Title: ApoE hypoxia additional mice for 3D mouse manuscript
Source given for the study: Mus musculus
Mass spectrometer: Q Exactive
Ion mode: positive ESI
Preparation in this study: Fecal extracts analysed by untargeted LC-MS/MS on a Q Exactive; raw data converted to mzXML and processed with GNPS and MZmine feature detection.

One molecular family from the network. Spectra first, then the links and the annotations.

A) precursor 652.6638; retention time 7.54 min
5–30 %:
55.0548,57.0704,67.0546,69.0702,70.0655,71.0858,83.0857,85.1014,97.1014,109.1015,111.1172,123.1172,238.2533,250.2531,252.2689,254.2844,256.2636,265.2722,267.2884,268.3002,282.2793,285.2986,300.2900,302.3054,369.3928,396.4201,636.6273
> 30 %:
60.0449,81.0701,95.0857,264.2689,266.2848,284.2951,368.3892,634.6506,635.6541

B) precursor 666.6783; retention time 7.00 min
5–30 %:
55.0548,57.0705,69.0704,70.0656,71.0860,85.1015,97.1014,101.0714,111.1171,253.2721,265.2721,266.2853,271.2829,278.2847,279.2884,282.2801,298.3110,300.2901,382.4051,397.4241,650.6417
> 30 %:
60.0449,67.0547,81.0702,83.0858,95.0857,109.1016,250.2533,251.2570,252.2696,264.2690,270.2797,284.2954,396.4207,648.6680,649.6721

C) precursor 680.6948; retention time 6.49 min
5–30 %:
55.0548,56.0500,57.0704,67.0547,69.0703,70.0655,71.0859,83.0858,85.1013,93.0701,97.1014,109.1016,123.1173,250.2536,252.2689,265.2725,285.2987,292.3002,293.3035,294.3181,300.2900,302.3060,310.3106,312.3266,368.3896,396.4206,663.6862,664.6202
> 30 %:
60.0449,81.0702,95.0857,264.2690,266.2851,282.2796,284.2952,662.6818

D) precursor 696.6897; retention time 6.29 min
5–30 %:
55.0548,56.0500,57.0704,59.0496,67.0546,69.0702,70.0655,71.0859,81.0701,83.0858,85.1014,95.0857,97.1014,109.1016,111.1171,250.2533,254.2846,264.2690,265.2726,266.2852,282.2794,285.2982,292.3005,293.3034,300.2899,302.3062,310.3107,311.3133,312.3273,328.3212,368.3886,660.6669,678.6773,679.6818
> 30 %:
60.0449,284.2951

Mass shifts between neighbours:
C - B: 14.0165 (+CH2)
D - C: 15.9949 (+O)
C - A: 28.0311 (+C2H4)

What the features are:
B: Main product ions: 270.2797 C17H36NO+, 60.0449 C2H6NO+. Likely formula C43H87NO3 ([M+H]+, ion C43H88NO3+).
C: Fragment formulas: 284.2952 C18H38NO+, 282.2796 C18H36NO+, 266.2851 C18H36N+, 264.2690 C18H34N+, 95.0857 C7H11+, 60.0449 C2H6NO+. Likely formula C44H89NO3 ([M+H]+, ion C44H90NO3+). Likely class: Sphingolipids.
D: Likely formula C44H89NO4 ([M+H]+, ion C44H90NO4+). Likely class: Sphingolipids.
A: Assigned ions: 634.6506 C42H84NO2+, 368.3892 C24H50NO+, 284.2951 C18H38NO+, 266.2848 C18H36N+, 264.2689 C18H34N+, 60.0449 C2H6NO+. Lipid Cer 42:0;O2 (C42H85NO3, [M+H]+); chains and positions are not fixed.
